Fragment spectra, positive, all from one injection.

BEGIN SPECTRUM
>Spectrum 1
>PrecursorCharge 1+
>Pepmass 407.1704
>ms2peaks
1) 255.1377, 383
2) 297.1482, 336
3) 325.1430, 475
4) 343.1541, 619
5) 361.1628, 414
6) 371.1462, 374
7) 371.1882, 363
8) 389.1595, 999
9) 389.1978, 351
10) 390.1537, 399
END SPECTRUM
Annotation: Composition C21H27O8+; not identified further. Estimated probability 1.00. Retention 6.0 min.
Peak formulas, by exact mass: 255.1377: C17H19O2+; 297.1482: C19H21O3+; 325.1430: C20H21O4+ (CH6O4 lost); 343.1541: C20H23O5+ (CH2O2 + H2O lost); 389.1595: C21H25O7+ (H2O lost)

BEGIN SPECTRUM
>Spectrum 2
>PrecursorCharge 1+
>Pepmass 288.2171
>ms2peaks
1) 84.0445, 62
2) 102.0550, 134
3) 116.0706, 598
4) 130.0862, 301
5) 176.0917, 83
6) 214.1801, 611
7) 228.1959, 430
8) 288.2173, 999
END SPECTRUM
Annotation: Composition C15H30NO4+; not identified further. Estimated probability 1.00. Retention 6.0 min.
Peak formulas, by exact mass: 84.0445: C4H6NO+; 102.0550: C4H8NO2+; 116.0706: C5H10NO2+; 130.0862: C6H12NO2+; 176.0917: C7H14NO4+; 214.1801: C12H24NO2+ (C3H6O2 lost); 228.1959: C13H26NO2+ (C2H4O2 lost); 288.2173: precursor

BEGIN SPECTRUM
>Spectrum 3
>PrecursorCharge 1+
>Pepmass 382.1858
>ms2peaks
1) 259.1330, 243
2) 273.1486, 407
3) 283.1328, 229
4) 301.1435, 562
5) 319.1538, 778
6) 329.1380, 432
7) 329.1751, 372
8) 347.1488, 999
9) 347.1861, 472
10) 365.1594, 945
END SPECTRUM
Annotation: Ion C19H28NO7+, likely [M+NH4]+ of C19H24O7; structure open. Estimated probability 0.94. Retention 5.9 min.
Peak formulas, by exact mass: 259.1330: C16H19O3+; 273.1486: C17H21O3+; 283.1328: C18H19O3+ (CH9NO4 lost); 301.1435: C18H21O4+ (CH7NO3 lost); 319.1538: C18H23O5+ (CH5NO2 lost); 329.1380: C19H21O5+ (2 H2O + NH3 lost); 347.1488: C19H23O6+ (H2O + NH3 lost); 365.1594: C19H25O7+ (NH3 lost)

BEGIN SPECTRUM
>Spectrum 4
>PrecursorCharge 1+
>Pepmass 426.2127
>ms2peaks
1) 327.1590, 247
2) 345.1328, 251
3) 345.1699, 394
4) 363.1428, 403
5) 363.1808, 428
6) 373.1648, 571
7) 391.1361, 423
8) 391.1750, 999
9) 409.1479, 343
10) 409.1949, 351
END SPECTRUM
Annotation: Composition C21H32NO8+; not identified further. Estimated probability 1.00. Retention 6.0 min.
Peak formulas, by exact mass: 327.1590: C20H23O4+ (CH9NO4 lost); 345.1328: C19H21O6+ (C2H11NO2 lost); 345.1699: C20H25O5+ (CH7NO3 lost); 363.1428: C19H23O7+ (C2H9NO lost); 363.1808: C20H27O6+ (CH5NO2 lost); 373.1648: C21H25O6+ (2 H2O + NH3 lost); 391.1750: C21H27O7+ (H2O + NH3 lost)

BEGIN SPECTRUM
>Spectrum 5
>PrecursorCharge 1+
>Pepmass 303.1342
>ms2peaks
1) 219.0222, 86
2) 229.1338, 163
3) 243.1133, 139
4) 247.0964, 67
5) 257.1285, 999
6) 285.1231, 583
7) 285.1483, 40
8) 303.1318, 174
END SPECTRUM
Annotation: Composition C16H19N2O4+; not identified further. Estimated probability 1.00. Retention 5.9 min.
Peak formulas, by exact mass: 229.1338: C14H17N2O+ (C2H2O3 lost); 243.1133: C14H15N2O2+ (C2H4O2 lost); 247.0964: C14H15O4+ (C2H4N2 lost); 257.1285: C15H17N2O2+ (CH2O2 lost); 285.1231: C16H17N2O3+ (H2O lost); 303.1318: precursor

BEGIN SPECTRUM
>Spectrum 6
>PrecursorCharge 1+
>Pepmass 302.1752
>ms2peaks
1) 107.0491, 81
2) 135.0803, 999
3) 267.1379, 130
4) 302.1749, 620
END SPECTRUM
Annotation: Composition C18H24NO3+; not identified further. Estimated probability 1.00. Retention 6.0 min.
Peak formulas, by exact mass: 107.0491: C7H7O+; 135.0803: C9H11O+; 267.1379: C18H19O2+ (H2O + NH3 lost); 302.1749: precursor

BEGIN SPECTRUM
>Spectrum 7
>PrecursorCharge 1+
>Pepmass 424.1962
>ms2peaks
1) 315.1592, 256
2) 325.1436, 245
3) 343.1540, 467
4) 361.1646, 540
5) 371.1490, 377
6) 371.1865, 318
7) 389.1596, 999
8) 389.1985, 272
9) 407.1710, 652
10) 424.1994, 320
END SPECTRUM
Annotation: Ion C21H30NO8+, likely [M+NH4]+ of C21H26O8; structure open. Estimated probability 0.90. Retention 6.0 min.
Peak formulas, by exact mass: 315.1592: C19H23O4+; 325.1436: C20H21O4+ (CH9NO4 lost); 343.1540: C20H23O5+ (CH7NO3 lost); 361.1646: C20H25O6+ (CH5NO2 lost); 371.1490: C21H23O6+ (2 H2O + NH3 lost); 389.1596: C21H25O7+ (H2O + NH3 lost); 407.1710: C21H27O8+ (NH3 lost); 424.1994: precursor

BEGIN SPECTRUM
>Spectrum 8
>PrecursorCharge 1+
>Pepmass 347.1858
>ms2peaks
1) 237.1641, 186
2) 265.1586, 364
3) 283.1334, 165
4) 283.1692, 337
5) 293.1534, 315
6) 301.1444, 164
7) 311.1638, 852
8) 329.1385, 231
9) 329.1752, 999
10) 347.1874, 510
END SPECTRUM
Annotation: Composition C20H27O5+; not identified further. Estimated probability 0.99. Retention 6.0 min.
Peak formulas, by exact mass: 237.1641: C18H21+; 265.1586: C19H21O+ (CH6O4 lost); 283.1334: C18H19O3+ (C2H8O2 lost); 283.1692: C19H23O2+ (CH2O2 + H2O lost); 293.1534: C20H21O2+ (3 H2O lost); 301.1444: C18H21O4+ (C2H6O lost); 311.1638: C20H23O3+ (2 H2O lost); 329.1752: C20H25O4+ (H2O lost); 347.1874: precursor

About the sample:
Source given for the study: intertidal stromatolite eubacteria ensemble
Mass spectrometer: Q Exactive
Material: pool water (dissolved organic matter)
Method: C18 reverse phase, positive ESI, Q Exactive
Extract: methanol (100%)
Site: S4
Setting: stromatolite barrage pool
Study: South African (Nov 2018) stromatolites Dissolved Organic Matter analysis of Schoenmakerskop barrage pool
